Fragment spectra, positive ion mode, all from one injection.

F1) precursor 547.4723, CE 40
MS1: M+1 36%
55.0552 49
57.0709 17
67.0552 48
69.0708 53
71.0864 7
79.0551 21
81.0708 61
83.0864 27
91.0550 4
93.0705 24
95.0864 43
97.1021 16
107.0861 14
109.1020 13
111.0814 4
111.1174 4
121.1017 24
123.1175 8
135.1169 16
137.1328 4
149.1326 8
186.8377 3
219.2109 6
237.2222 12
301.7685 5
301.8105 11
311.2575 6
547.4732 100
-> Ion C35H63O4+, likely [M+H-H2O]+ of C35H64O5; structure open. Likely class: Glycerolipids. Confidence 0.95. Retention 557 s.
Annotated peaks: m/z 547.4732 C35H63O4+ precursor | m/z 237.2222 C16H29O+ | m/z 149.1326 C11H17+ | m/z 137.1328 C10H17+ | m/z 135.1169 C10H15+ | m/z 123.1175 C9H15+ | m/z 121.1017 C9H13+ | m/z 111.1174 C8H15+ | m/z 111.0814 C7H11O+ | m/z 109.1020 C8H13+ | m/z 107.0861 C8H11+ | m/z 97.1021 C7H13+ | m/z 95.0864 C7H11+ | m/z 93.0705 C7H9+ | m/z 91.0550 C7H7+ | m/z 83.0864 C6H11+ | m/z 81.0708 C6H9+ | m/z 79.0551 C6H7+ | m/z 71.0864 C5H11+ | m/z 69.0708 C5H9+ | m/z 67.0552 C5H7+ | m/z 57.0709 C4H9+ | m/z 55.0552 C4H7+

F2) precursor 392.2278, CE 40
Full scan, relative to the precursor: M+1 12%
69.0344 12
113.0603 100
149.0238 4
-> Ion C18H34NO8+, likely [M+NH4]+ of C18H30O8; structure open. Confidence 0.98. Retention 560 s.
Possible structures for C18H30O8 [M+NH4]+ (probability): C=C(C)C(=O)OCCOCCOCCOCCOCCOC(=O)C(=C)C (0.53) | something else (0.47)
Annotated peaks: m/z 149.0238 C8H5O3+ | m/z 113.0603 C6H9O2+ | m/z 69.0344 C4H5O+

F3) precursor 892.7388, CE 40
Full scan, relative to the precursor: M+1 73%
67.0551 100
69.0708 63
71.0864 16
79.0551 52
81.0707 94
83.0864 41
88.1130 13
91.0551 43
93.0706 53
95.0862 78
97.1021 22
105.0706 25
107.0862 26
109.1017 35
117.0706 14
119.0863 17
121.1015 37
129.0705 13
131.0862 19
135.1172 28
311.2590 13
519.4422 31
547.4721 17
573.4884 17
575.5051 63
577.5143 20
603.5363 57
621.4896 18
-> The ion is C57H98NO6+. Confidence 0.99. Retention 559 s.
Annotated peaks: m/z 135.1172 C10H15+ | m/z 131.0862 C10H11+ | m/z 129.0705 C10H9+ | m/z 121.1015 C9H13+ | m/z 119.0863 C9H11+ | m/z 117.0706 C9H9+ | m/z 109.1017 C8H13+ | m/z 107.0862 C8H11+ | m/z 105.0706 C8H9+ | m/z 97.1021 C7H13+ | m/z 95.0862 C7H11+ | m/z 93.0706 C7H9+ | m/z 91.0551 C7H7+ | m/z 83.0864 C6H11+ | m/z 81.0707 C6H9+ | m/z 79.0551 C6H7+ | m/z 71.0864 C5H11+ | m/z 69.0708 C5H9+ | m/z 67.0551 C5H7+

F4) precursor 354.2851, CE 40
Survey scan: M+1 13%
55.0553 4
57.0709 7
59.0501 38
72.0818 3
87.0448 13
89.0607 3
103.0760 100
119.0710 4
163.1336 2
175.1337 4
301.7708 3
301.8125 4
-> Ion C17H40NO6+, likely [M+NH4]+ of C17H36O6; structure open. Confidence 0.95. Retention 559 s.
Possible structures for C17H36O6 [M+NH4]+ (probability): CCCCOCCOCCOCOCCOCCOCCCC (0.38) | something else (0.62)
Annotated peaks: m/z 175.1337 C9H19O3+ | m/z 119.0710 C5H11O3+ | m/z 103.0760 C5H11O2+ | m/z 87.0448 C4H7O2+ | m/z 59.0501 C3H7O+ | m/z 57.0709 C4H9+

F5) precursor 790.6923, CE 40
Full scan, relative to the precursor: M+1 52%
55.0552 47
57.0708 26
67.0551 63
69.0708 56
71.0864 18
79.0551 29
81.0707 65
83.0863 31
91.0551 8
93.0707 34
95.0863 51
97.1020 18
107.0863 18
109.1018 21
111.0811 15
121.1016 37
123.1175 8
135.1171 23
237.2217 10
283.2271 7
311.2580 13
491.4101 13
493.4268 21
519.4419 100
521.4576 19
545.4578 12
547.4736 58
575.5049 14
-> [M+NH4]+ of TG 46:3, C49H88O6 (rule-based lipid annotation). Retention 560 s.
Annotated peaks: m/z 493.4268 C31H57O4+ | m/z 135.1171 C10H15+ | m/z 123.1175 C9H15+ | m/z 121.1016 C9H13+ | m/z 111.0811 C7H11O+ | m/z 109.1018 C8H13+ | m/z 107.0863 C8H11+ | m/z 97.1020 C7H13+ | m/z 95.0863 C7H11+ | m/z 93.0707 C7H9+ | m/z 91.0551 C7H7+ | m/z 83.0863 C6H11+ | m/z 81.0707 C6H9+ | m/z 79.0551 C6H7+ | m/z 71.0864 C5H11+ | m/z 69.0708 C5H9+ | m/z 67.0551 C5H7+ | m/z 57.0708 C4H9+ | m/z 55.0552 C4H7+

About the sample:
Organism or sample type: Homo sapiens
Instrument: Thermo Q Exactive HF hybrid Orbitrap
Sample metadata: strain: A549; material: A549 cells; time: 4 days; treatment: mock infection (DMEM only)
Project: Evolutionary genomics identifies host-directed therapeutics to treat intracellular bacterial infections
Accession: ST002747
